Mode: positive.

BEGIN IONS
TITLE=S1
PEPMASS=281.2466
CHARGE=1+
55.0547 85 C4H7+
57.0702 18 C4H9+
67.0544 55 C5H7+
69.0700 100 C5H9+
79.0543 19 C6H7+
81.0701 53 C6H9+
83.0856 58 C6H11+
93.0698 24 C7H9+
95.0856 56 C7H11+
97.1012 38 C7H13+
107.0855 20 C8H11+
109.1010 20 C8H13+
111.1169 20 C8H15+
133.1007 17 C10H13+
END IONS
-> Level 3: C18H32O2 | [M+H]+ | FA 18:2 or isomer. Retention time: 16.2 min. Collision energy 40.

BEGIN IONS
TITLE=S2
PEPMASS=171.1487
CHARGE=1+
55.0545 17 C4H7+
69.0700 15 C5H9+
72.0445 100 C3H6NO+ loss of C6H13N
83.0856 35 C6H11+ loss of C3H8N2O
89.0708 57 C3H9N2O+ loss of C6H10
92.0754 15
96.9031 8
171.1496 46 C9H19N2O+ (precursor)
END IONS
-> Ion C9H19N2O+, likely [M+H]+ of C9H18N2O; structure open. Confidence 0.88. Retention time: 16.2 min. Collision energy 40.
Chance of each structure for C9H18N2O [M+H]+: 3-Cyclohexyl-1,1-dimethylurea, CN(C)C(=O)NC1CCCCC1: 27% | not listed: 73%

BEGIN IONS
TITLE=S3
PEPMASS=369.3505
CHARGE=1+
67.0545 48 C5H7+
69.0701 37 C5H9+
79.0543 34 C6H7+
81.0701 100 C6H9+
93.0700 34 C7H9+
95.0855 65 C7H11+
105.0703 35 C8H9+
107.0854 36 C8H11+
109.1012 59 C8H13+
119.0859 43 C9H11+
135.1167 37 C10H15+
147.1169 60 C11H15+
161.1331 46 C12H17+
369.3515 63 C27H45+ (precursor)
END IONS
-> The ion is C27H45+. Confidence 1.00. Retention time: 16.3 min. Collision energy 40.

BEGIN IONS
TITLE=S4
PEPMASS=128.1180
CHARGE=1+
55.9851 4
58.0654 23 C3H8N+ loss of C3H6N2
59.0606 19 C2H7N2+ loss of C4H7N
70.0653 90 C4H8N+ loss of C2H6N2
85.0069 5
85.0760 32 C4H9N2+ loss of C2H5N
86.0600 29
87.0552 7
88.0754 5
100.0869 4 C4H10N3+ loss of C2H4
111.0915 100 C6H11N2+ loss of NH3
128.1176 7 C6H14N3+ (precursor)
END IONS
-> Ion C6H14N3+, likely [M+H]+ of C6H13N3; structure open. Confidence 0.90. Retention time: 16.3 min. Collision energy 40.
Chance of each structure for C6H13N3 [M+H]+: 2-(2-methyl-4,5-dihydroimidazol-1-yl)ethanamine, CC1=NCCN1CCN: 23% | (2-methyl-1,4,5,6-tetrahydropyrimidin-6-yl)methanamine, CC1=NCCC(CN)N1: 6% | 2,6-dimethyl-1,4,5,6-tetrahydropyrimidin-4-amine, CC1=NC(N)CC(C)N1: 4% | not listed: 67%

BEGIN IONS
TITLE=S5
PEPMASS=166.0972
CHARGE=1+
66.0341 1
77.0844 1
83.0605 12 C4H7N2+ loss of C4H5NO
84.0443 6 C4H6NO+ loss of C4H6N2
84.9596 7
107.0607 10 C6H7N2+ loss of C2H5NO
116.9717 1
124.0869 100 C6H10N3+ loss of C2H2O
125.0706 2
125.0821 5
125.0902 4
142.9672 5
148.0867 5 C8H10N3+ loss of H2O
166.0970 10 C8H12N3O+ (precursor)
END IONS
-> Ion C8H12N3O+, likely [M+H]+ of C8H11N3O; structure open. Confidence 0.83. Retention time: 16.4 min. Collision energy 40.

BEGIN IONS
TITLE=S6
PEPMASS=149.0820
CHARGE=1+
67.0292 22 C3H3N2+ loss of C4H6N2
67.9350 7
91.0544 7
92.0742 5
107.0602 10 C6H7N2+ loss of CH2N2
108.0554 25 C5H6N3+ loss of C2H3N
109.0758 6 C6H9N2+ loss of CN2
121.0759 7
144.9826 8
149.0817 100 C7H9N4+ (precursor)
END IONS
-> The ion is C7H9N4+. Confidence 1.00. Retention time: 16.4 min. Collision energy 40.

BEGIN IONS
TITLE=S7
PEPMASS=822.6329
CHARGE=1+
59.0496 5 C3H7O+
60.0810 20 C3H10N+
71.0731 3
86.0964 75 C5H12N+
104.1068 4
124.9999 40 C2H6O4P+
184.0732 100 C5H15NO4P+
345.8433 4
593.1217 4
602.1716 4
726.5481 4
END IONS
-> ether phosphatidylcholine; PC O-40:5; C48H88NO7P; [M+H]+. Retention time: 16.6 min. Collision energy 40.

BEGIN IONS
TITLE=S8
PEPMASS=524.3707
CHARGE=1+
57.0704 16 C4H9+
60.0810 18 C3H10N+
86.0967 100 C5H12N+
104.1068 72 C5H14NO+
125.0003 31 C2H6O4P+
184.0735 94 C5H15NO4P+
336.9008 14
494.5427 16
524.3674 25 C26H55NO7P+ (precursor)
END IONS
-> LPC 18:0, C26H54NO7P, [M+H]+; lysophosphatidylcholine by its class-specific fragments. Retention time: 16.7 min. Collision energy 40.

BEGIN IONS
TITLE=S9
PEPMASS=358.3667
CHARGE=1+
57.0703 13 C4H9+
70.0653 23
71.0855 3 C5H11+
88.0758 24
102.0912 7
106.0863 10
107.9599 1
340.3579 7 C22H46NO+ loss of H2O
358.3677 100 C22H48NO2+ (precursor)
END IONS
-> The ion is C22H48NO2+. Confidence 1.00. Retention time: 16.7 min. Collision energy 40.

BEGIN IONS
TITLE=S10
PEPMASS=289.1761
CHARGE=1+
83.0602 13 C4H7N2+
124.0868 100 C6H10N3+
148.0867 11 C8H10N3+
165.1130 12 C8H13N4+
166.0973 31 C8H12N3O+
270.7971 10
END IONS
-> Ion C14H21N6O+, likely [M+H]+ of C14H20N6O; structure open. Confidence 0.93. Retention time: 16.8 min. Collision energy 40.

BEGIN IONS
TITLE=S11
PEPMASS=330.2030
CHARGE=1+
61.9590 11
83.0605 58 C4H7N2+
87.9191 10
92.0753 33
124.0871 100 C6H10N3+
127.0032 11
148.0869 12 C8H10N3+
165.1137 26 C8H13N4+
169.8415 11
186.9695 12
207.1236 55 C10H15N4O+
208.1277 11
291.1121 11
END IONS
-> The ion is C16H24N7O+. Another ion of the same compound would help confirm this. Confidence 0.93. Retention time: 16.8 min. Collision energy 40.

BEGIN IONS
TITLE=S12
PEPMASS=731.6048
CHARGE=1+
60.0810 16 C3H10N+
74.0459 3
86.0965 51 C5H12N+
104.1071 3
124.9996 38 C2H6O4P+
184.0729 100 C5H15NO4P+
387.7624 3
428.2428 3
505.5235 3
552.5482 3
END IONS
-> Lipid: SM 36:1;O2 (C41H83N2O6P, [M+H]+). Retention time: 16.8 min. Collision energy 40.

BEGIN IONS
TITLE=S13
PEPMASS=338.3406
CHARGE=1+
55.0546 81 C4H7+
57.0702 91 C4H9+
67.0543 30 C5H7+
69.0700 100 C5H9+
71.0856 43 C5H11+
81.0701 36 C6H9+
83.0856 71 C6H11+
93.0700 26 C7H9+
95.0855 35 C7H11+
97.0649 22 C6H9O+
97.1011 45 C7H13+
109.1015 19 C8H13+
321.3142 27 C22H41O+ loss of NH3
338.3416 67 C22H44NO+ (precursor)
END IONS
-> C22H43NO, seen as [M+H]+: FA 22:1 amide. Retention time: 16.8 min. Collision energy 40.

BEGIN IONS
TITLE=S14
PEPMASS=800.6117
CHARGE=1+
59.0494 12 C3H7O+
60.0810 14 C3H10N+
71.0731 6
86.0966 74 C5H12N+
98.9840 4 H4O4P+
124.9997 39 C2H6O4P+
148.9552 3
184.0732 100 C5H15NO4P+
185.0773 3
227.9875 3
240.8092 3
244.2157 3
555.8223 3
721.8339 3
END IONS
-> The ion is C45H87NO8P+. Confidence 1.00. Retention time: 16.8 min. Collision energy 40.

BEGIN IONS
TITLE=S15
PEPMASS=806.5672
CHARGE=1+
60.0811 12 C3H10N+
71.0729 6
86.0964 65 C5H12N+
87.0998 1
98.9841 6 H4O4P+
104.1067 5 C5H14NO+
124.9997 43 C2H6O4P+
184.0733 100 C5H15NO4P+
185.0768 2
806.5693 5 C46H81NO8P+ (precursor)
END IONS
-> Lipid: PC 38:6 (C46H80NO8P, [M+H]+). Retention time: 16.9 min. Collision energy 40.

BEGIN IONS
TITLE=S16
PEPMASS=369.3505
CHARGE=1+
67.0545 48 C5H7+
69.0701 36 C5H9+
81.0701 100 C6H9+
93.0700 43 C7H9+
95.0855 79 C7H11+
105.0699 58 C8H9+
107.0855 43 C8H11+
109.1013 66 C8H13+
119.0855 48 C9H11+
124.0871 80
135.1165 40 C10H15+
147.1172 68 C11H15+
161.1332 38 C12H17+
369.3516 61 C27H45+ (precursor)
END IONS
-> The ion is C27H45+. Confidence 1.00. Retention time: 17.0 min. Collision energy 40.

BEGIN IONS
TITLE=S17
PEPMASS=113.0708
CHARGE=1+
54.0342 13 C3H4N+ loss of C2H5NO
83.0605 100 C4H7N2+ loss of CH2O
84.0636 3
95.0602 2
113.0706 3 C5H9N2O+ (precursor)
END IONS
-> The ion is C5H9N2O+. Confidence 1.00. Retention time: 17.0 min. Collision energy 40.
Chance of each structure for C5H8N2O [M+H]+: 2H-pyrimidin-1-ylmethanol, OCN1C=CC=NC1: 24% | N#CCCN1COC1 (in silico): 3% | not listed: 73%

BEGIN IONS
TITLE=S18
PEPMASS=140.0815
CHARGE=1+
54.0341 1
57.0451 18 C2H5N2+ loss of C4H5NO
58.0290 18 C2H4NO+ loss of C4H6N2
71.0604 6 C3H7N2+ loss of C3H3NO
72.0444 3
81.0447 4 C4H5N2+ loss of C2H5NO
82.0285 1
95.0601 1
98.0713 100 C4H8N3+ loss of C2H2O
99.0552 19 C4H7N2O+ loss of C2H3N
99.0747 3
122.0711 37 C6H8N3+ loss of H2O
123.0746 2
140.0819 30 C6H10N3O+ (precursor)
END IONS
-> Ion C6H10N3O+, likely [M+H]+ of C6H9N3O; structure open. Confidence 0.99. Retention time: 17.0 min. Collision energy 40.
Chance of each structure for C6H9N3O [M+H]+: N-(1-methylpyrazol-4-yl)acetamide, CC(=O)Nc1cnn(C)c1: 7% | N-(2-methyl-1H-imidazol-5-yl)acetamide, CC(=O)Nc1cnc(C)[nH]1: 6% | not listed: 87%

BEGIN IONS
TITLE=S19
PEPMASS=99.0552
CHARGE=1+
54.0342 9 C3H4N+ loss of CH3NO
56.0498 4 C3H6N+ loss of HNCO
57.0451 27 C2H5N2+ loss of C2H2O
58.0291 12 C2H4NO+ loss of C2H3N
58.0529 15
60.0448 17 C2H6NO+ loss of C2HN
69.0448 1
71.0603 7 C3H7N2+ loss of CO
72.0445 100 C3H6NO+ loss of HCN
72.0682 13
73.0478 2
81.0448 21 C4H5N2+ loss of H2O
82.0482 1
99.0551 64 C4H7N2O+ (precursor)
END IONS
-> The ion is C4H7N2O+. Confidence 0.99. Retention time: 17.0 min. Collision energy 40.

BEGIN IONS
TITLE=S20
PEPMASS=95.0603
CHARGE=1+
52.0186 4 C3H2N+ loss of C2H5N
53.0263 2
54.0341 81 C3H4N+ loss of C2H3N
55.0294 6 C2H3N2+ loss of C3H4
55.0376 1
55.0419 5
66.0341 1
67.0291 2
68.0496 9 C4H6N+ loss of HCN
69.0449 2
70.0289 2
81.0448 9 C4H5N2+ loss of CH2
95.0602 100 C5H7N2+ (precursor)
END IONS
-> The ion is C5H7N2+. Confidence 0.92. Retention time: 17.0 min. Collision energy 40.

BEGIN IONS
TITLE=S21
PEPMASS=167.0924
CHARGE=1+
83.0604 6 C4H7N2+ loss of C3H4N2O
84.0556 6 C3H6N3+ loss of C4H5NO
107.0606 4
124.0869 23 C6H10N3+ loss of HNCO
125.0820 100 C5H9N4+ loss of C2H2O
126.0857 3
167.0927 3 C7H11N4O+ (precursor)
END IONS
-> The ion is C7H11N4O+. Confidence 0.98. Retention time: 17.0 min. Collision energy 40.

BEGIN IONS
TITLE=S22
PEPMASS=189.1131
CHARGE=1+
65.0262 12 C4H3N+•
66.0341 81 C4H4N+
67.0291 64 C3H3N2+
80.0496 13 C5H6N+
105.1306 5
106.0525 12 C6H6N2+•
107.0606 99 C6H7N2+ loss of C4H6N2
108.0685 6
113.0463 6
146.0711 13 C8H8N3+ loss of C2H5N
147.0789 14 C8H9N3+•
148.0864 100 C8H10N3+ loss of C2H3N
149.0829 28 C7H9N4+ loss of C3H4
189.1131 63 C10H13N4+ (precursor)
END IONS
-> The ion is C10H13N4+. Confidence 0.97. Retention time: 17.0 min. Collision energy 40.

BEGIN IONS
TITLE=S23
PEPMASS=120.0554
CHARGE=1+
52.0185 15 C3H2N+ loss of C3H4N2
53.0265 2
54.0341 1
60.0448 10
66.0339 3 C4H4N+ loss of C2H2N2
68.0494 3
79.0290 50 C4H3N2+ loss of C2H3N
80.0326 1
80.0368 8 C4H4N2+•
81.0446 66 C4H5N2+ loss of C2HN
93.0446 30 C5H5N2+ loss of HCN
94.0401 1
106.0400 3 C5H4N3+ loss of CH2
120.0558 100 C6H6N3+ (precursor)
END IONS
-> The ion is C6H6N3+. Confidence 1.00. Retention time: 17.1 min. Collision energy 40.

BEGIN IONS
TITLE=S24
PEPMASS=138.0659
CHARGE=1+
54.0341 8 C3H4N+ loss of C3H4N2O
55.0295 32 C2H3N2+ loss of C4H5NO
56.0498 42 C3H6N+ loss of C3H2N2O
68.0498 9 C4H6N+ loss of C2H2N2O
69.0449 77 C3H5N2+ loss of C3H3NO
70.0288 11 C3H4NO+ loss of C3H4N2
83.0605 6 C4H7N2+ loss of C2HNO
93.0445 3
95.0602 10 C5H7N2+ loss of HNCO
96.0555 100 C4H6N3+ loss of C2H2O
97.0396 12 C4H5N2O+ loss of C2H3N
111.0556 18 C5H7N2O+ loss of HCN
120.0557 9 C6H6N3+ loss of H2O
138.0660 39 C6H8N3O+ (precursor)
END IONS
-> The ion is C6H8N3O+. Confidence 1.00. Retention time: 17.1 min. Collision energy 40.

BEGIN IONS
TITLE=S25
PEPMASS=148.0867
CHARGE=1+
66.0341 3
67.0291 100 C3H3N2+ loss of C5H7N
105.0448 4 C6H5N2+ loss of C2H5N
107.0605 3
108.0680 4
148.0870 4 C8H10N3+ (precursor)
END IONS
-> The ion is C8H10N3+. Confidence 1.00. Retention time: 17.1 min. Collision energy 40.

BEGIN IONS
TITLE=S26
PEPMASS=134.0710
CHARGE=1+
52.0186 6 C3H2N+ loss of C4H6N2
65.0261 10
66.0337 4
68.0370 4
69.0211 5
83.0240 3
84.0319 12
92.0371 8
93.0446 100 C5H5N2+ loss of C2H3N
94.0525 53 C5H6N2+•
105.0449 4
106.0529 3
132.0556 17
134.0715 45 C7H8N3+ (precursor)
END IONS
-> The ion is C7H8N3+. Confidence 1.00. Retention time: 17.1 min. Collision energy 40.

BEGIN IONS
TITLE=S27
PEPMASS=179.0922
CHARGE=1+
55.0293 1
68.0496 35 C4H6N+
69.0449 14 C3H5N2+
93.0449 2
95.0602 71 C5H7N2+ loss of C3H4N2O
96.0444 4 C5H6NO+ loss of C3H5N3
96.0559 5 C4H6N3+ loss of C4H5NO
97.0396 3
110.0710 9 C5H8N3+ loss of C3H3NO
120.0558 12 C6H6N3+ loss of C2H5NO
137.0818 100 C6H9N4+ loss of C2H2O
138.0860 3
161.0821 4 C8H9N4+ loss of H2O
179.0921 6 C8H11N4O+ (precursor)
END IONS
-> The ion is C8H11N4O+. Confidence 1.00. Retention time: 17.1 min. Collision energy 40.

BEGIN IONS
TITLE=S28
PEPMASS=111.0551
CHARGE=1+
55.0183 7 C3H3O+ loss of C2H4N2
67.0291 4 C3H3N2+ loss of C2H4O
68.0132 10 C3H2NO+ loss of C2H5N
68.0494 5 C4H6N+ loss of HNCO
69.0209 5
69.0447 43 C3H5N2+ loss of C2H2O
70.0287 6 C3H4NO+ loss of C2H3N
70.0525 100
71.0365 42
82.0524 14
83.0603 17 C4H7N2+ loss of CO
84.0683 15
93.0446 8 C5H5N2+ loss of H2O
111.0552 32 C5H7N2O+ (precursor)
END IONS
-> The ion is C5H7N2O+. Confidence 0.96. Retention time: 17.1 min. Collision energy 40.

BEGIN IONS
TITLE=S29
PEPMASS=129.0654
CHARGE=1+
51.9120 39
54.0305 39
55.0547 47 C4H7+ loss of CH2N2O2
57.0334 46 C3H5O+ loss of C2H4N2O
69.0217 46
69.0701 46
77.8871 47
87.0552 100 C3H7N2O+ loss of C2H2O
END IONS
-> The ion is C5H9N2O2+. Confidence 0.93. Retention time: 17.1 min. Collision energy 40.
Chance of each structure for C5H8N2O2 [M+H]+: 1-acetylimidazolidin-2-one, CC(=O)N1CCNC1=O: 11% | not listed: 89%

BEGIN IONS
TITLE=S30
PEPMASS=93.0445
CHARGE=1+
52.0186 100 C3H2N+ loss of C2H3N
53.0223 4
53.0263 22
54.0341 19 C3H4N+ loss of C2HN
65.0264 4
66.0341 20 C4H4N+ loss of HCN
67.0419 5
69.0211 7
70.0289 15
79.0292 2
93.0448 23 C5H5N2+ (precursor)
END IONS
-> The ion is C5H5N2+. Confidence 0.98. Retention time: 17.1 min. Collision energy 40.

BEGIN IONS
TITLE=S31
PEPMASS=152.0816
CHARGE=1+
57.0577 4
69.0449 6 C3H5N2+ loss of C4H5NO
70.0525 5
83.0492 5 C5H7O+ loss of C2H3N3
83.0604 8 C4H7N2+ loss of C3H3NO
93.0446 20 C5H5N2+ loss of C2H5NO
94.0525 24 C5H6N2+•
110.0711 97 C5H8N3+ loss of C2H2O
111.0556 6 C5H7N2O+ loss of C2H3N
111.0790 100
134.0709 16 C7H8N3+ loss of H2O
135.0792 16 C7H9N3+•
138.0657 11 C6H8N3O+ loss of CH2
152.0814 13 C7H10N3O+ (precursor)
END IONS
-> Tentative composition C7H10N3O+. Confidence 0.80. Retention time: 17.1 min. Collision energy 40.

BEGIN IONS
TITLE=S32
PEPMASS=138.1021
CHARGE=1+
54.0342 7 C3H4N+ loss of C4H8N2
55.0295 36 C2H3N2+ loss of C5H9N
55.0420 13
56.0498 60 C3H6N+ loss of C4H6N2
68.0494 5 C4H6N+ loss of C3H6N2
69.0449 100 C3H5N2+ loss of C4H7N
93.0449 7 C5H5N2+ loss of C2H7N
95.0602 12 C5H7N2+ loss of C2H5N
96.0555 80 C4H6N3+ loss of C3H6
97.0396 13
110.0712 5 C5H8N3+ loss of C2H4
111.0551 12
120.0558 4
138.1025 21 C7H12N3+ (precursor)
END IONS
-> The ion is C7H12N3+. Confidence 1.00. Retention time: 17.1 min. Collision energy 40.

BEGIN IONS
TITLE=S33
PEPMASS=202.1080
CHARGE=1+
67.0291 5 C3H3N2+
68.0496 11 C4H6N+
79.0290 9 C4H3N2+
93.0446 21 C5H5N2+
96.0445 7
119.0603 6 C7H7N2+ loss of C3H5N3
120.0558 25 C6H6N3+ loss of C4H6N2
121.0635 8
132.0552 6 C7H6N3+ loss of C3H6N2
134.0711 6 C7H8N3+ loss of C3H4N2
161.0820 100 C8H9N4+ loss of C2H3N
162.0857 6
179.0924 16
202.1079 6 C10H12N5+ (precursor)
END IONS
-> The ion is C10H12N5+. Confidence 1.00. Retention time: 17.1 min. Collision energy 40.

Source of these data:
Source: Canis lupus familiaris
Acquired on: Thermo Q Exactive Orbitrap
Material: serum
Sample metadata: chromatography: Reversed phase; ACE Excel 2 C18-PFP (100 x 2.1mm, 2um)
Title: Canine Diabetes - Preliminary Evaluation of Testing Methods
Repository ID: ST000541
